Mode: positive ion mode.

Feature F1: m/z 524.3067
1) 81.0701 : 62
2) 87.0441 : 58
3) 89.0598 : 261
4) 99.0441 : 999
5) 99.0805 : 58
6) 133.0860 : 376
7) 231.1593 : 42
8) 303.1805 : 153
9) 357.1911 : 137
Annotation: Ion C24H46NO11+, likely [M+NH4]+ of C24H42O11; structure open. tR 8.4 min.
Assigned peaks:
81.0701 = C6H9+
87.0441 = C4H7O2+
89.0598 = C4H9O2+
99.0441 = C5H7O2+
99.0805 = C6H11O+
133.0860 = C6H13O3+
231.1593 = C12H23O4+
303.1805 = C15H27O6+

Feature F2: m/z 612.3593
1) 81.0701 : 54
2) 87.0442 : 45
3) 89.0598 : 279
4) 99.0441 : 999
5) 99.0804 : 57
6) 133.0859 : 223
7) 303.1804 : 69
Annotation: Ion C28H54NO13+, likely [M+NH4]+ of C28H50O13; structure open. tR 8.4 min.
Assigned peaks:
81.0701 = C6H9+
87.0442 = C4H7O2+
89.0598 = C4H9O2+
99.0441 = C5H7O2+
99.0804 = C6H11O+
133.0859 = C6H13O3+
303.1804 = C15H27O6+

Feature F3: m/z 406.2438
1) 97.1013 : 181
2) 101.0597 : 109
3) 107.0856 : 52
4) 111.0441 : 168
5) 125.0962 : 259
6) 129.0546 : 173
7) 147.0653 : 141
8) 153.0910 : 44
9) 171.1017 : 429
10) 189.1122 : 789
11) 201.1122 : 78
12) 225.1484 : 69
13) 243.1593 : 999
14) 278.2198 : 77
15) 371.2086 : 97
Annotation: Ion C19H36NO8+, likely [M+NH4]+ of C19H32O8; structure open. tR 8.4 min.
Assigned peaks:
97.1013 = C7H13+
101.0597 = C5H9O2+
107.0856 = C8H11+
111.0441 = C6H7O2+
125.0962 = C8H13O+
147.0653 = C6H11O4+
153.0910 = C9H13O2+
171.1017 = C9H15O3+
189.1122 = C9H17O4+
201.1122 = C10H17O4+
225.1484 = C13H21O3+
243.1593 = C13H23O4+

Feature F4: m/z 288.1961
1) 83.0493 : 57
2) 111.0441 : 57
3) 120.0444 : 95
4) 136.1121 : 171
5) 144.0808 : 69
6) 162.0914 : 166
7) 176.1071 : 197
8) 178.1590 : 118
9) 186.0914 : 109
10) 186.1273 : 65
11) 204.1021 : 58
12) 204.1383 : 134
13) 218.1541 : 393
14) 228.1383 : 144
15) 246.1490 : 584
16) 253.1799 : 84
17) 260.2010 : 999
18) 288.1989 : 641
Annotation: Not annotated. tR 8.4 min.

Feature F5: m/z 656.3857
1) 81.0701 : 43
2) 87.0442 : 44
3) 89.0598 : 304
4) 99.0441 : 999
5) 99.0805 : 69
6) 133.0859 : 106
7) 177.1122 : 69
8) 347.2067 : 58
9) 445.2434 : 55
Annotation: Ion C30H58NO14+, likely [M+NH4]+ of C30H54O14; structure open. tR 8.4 min.
Assigned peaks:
81.0701 = C6H9+
87.0442 = C4H7O2+
89.0598 = C4H9O2+
99.0441 = C5H7O2+
99.0805 = C6H11O+
133.0859 = C6H13O3+
177.1122 = C8H17O4+
347.2067 = C17H31O7+

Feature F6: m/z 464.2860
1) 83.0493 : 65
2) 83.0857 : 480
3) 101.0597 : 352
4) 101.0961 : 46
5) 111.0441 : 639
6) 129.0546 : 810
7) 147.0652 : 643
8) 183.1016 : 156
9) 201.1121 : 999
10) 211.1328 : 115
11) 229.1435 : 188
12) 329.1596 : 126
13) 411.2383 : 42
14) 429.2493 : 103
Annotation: Ion C22H42NO9+, likely [M+NH4]+ of C22H38O9; structure open. tR 8.5 min.
Assigned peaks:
83.0493 = C5H7O+
83.0857 = C6H11+
101.0597 = C5H9O2+
101.0961 = C6H13O+
111.0441 = C6H7O2+
147.0652 = C6H11O4+
183.1016 = C10H15O3+
201.1121 = C10H17O4+
211.1328 = C12H19O3+
229.1435 = C12H21O4+
411.2383 = C22H35O7+
429.2493 = C22H37O8+

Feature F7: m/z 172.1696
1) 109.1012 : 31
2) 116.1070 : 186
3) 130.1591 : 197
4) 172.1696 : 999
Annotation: Ion C10H22NO+, likely [M+H]+ of C10H21NO; structure open. tR 8.5 min.
Chance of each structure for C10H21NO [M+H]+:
0.17 N,N-Dibutylacetamide, CCCCN(CCCC)C(C)=O
0.83 something else
Assigned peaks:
109.1012 = C8H13+
116.1070 = C6H14NO+
130.1591 = C8H20N+
172.1696 = C10H22NO+ precursor

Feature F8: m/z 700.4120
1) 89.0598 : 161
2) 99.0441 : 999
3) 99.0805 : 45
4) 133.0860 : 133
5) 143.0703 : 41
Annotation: Ion C32H62NO15+, likely [M+NH4]+ of C32H58O15; structure open. tR 8.5 min.
Assigned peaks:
89.0598 = C4H9O2+
99.0441 = C5H7O2+
99.0805 = C6H11O+
133.0860 = C6H13O3+
143.0703 = C7H11O3+

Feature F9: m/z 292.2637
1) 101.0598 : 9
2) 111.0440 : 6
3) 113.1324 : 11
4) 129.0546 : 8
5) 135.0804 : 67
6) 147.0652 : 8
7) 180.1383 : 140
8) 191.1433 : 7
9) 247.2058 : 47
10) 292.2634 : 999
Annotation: Ion C19H34NO+, likely [M+H]+ of C19H33NO; structure open. tR 8.5 min.
Assigned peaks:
113.1324 = C8H17+
135.0804 = C9H11O+
180.1383 = C11H18NO+
191.1433 = C13H19O+
247.2058 = C17H27O+
292.2634 = C19H34NO+ precursor

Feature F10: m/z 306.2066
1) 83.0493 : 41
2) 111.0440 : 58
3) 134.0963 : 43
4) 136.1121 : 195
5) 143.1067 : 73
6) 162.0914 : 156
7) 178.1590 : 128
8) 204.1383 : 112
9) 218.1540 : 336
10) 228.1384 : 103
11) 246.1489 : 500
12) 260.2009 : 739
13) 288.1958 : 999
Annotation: Ion C18H28NO3+, likely [M+H]+ of C18H27NO3; structure open. tR 8.5 min.
Chance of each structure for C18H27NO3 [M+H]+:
0.44 6-[2,6-di(propan-2-yl)anilino]-6-oxohexanoic acid, CC(C)c1cccc(C(C)C)c1NC(=O)CCCCC(=O)O
0.06 6-[2,4-di(propan-2-yl)anilino]-6-oxohexanoic acid, CC(C)c1ccc(NC(=O)CCCCC(=O)O)c(C(C)C)c1
0.50 something else
Assigned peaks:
83.0493 = C5H7O+
111.0440 = C6H7O2+
134.0963 = C9H12N+
136.1121 = C9H14N+
143.1067 = C8H15O2+
162.0914 = C10H12NO+
178.1590 = C12H20N+
204.1383 = C13H18NO+
218.1540 = C14H20NO+
228.1384 = C15H18NO+
246.1489 = C15H20NO2+
260.2009 = C17H26NO+
288.1958 = C18H26NO2+

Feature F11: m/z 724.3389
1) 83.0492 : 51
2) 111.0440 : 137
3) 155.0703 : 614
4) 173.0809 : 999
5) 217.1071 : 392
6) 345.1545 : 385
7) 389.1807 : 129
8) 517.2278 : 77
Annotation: Ion C32H54NO17+, likely [M+NH4]+ of C32H50O17; structure open. tR 8.6 min.
Assigned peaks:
83.0492 = C5H7O+
111.0440 = C6H7O2+
155.0703 = C8H11O3+
173.0809 = C8H13O4+
217.1071 = C10H17O5+
345.1545 = C16H25O8+
389.1807 = C18H29O9+
517.2278 = C24H37O12+

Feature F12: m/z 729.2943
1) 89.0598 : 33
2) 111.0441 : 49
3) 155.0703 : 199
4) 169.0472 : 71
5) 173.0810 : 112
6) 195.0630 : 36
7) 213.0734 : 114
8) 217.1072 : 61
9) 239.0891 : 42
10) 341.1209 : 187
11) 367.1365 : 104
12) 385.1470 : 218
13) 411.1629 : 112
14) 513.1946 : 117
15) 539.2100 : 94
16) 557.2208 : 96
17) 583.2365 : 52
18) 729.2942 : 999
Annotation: Ion C32H50NaO17+, likely [M+Na]+ of C32H50O17; structure open. tR 8.6 min.
Assigned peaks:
89.0598 = C4H9O2+
111.0441 = C6H7O2+
155.0703 = C8H11O3+
169.0472 = C6H10NaO4+
173.0810 = C8H13O4+
195.0630 = C8H12NaO4+
213.0734 = C8H14NaO5+
217.1072 = C10H17O5+
239.0891 = C10H16NaO5+
341.1209 = C14H22NaO8+
367.1365 = C16H24NaO8+
385.1470 = C16H26NaO9+
411.1629 = C18H28NaO9+
513.1946 = C22H34NaO12+
539.2100 = C24H36NaO12+
557.2208 = C24H38NaO13+
583.2365 = C26H40NaO13+
729.2942 = C32H50NaO17+ precursor

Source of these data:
Source given for the study: environmental samples
Mass spectrometer: Q Exactive
Study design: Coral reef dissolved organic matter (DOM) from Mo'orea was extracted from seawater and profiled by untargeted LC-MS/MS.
Setting: coral reef, Mo'orea
Method: Q Exactive LC-MS/MS, PPL extract
Material: seawater DOM (PPL extract)
Study: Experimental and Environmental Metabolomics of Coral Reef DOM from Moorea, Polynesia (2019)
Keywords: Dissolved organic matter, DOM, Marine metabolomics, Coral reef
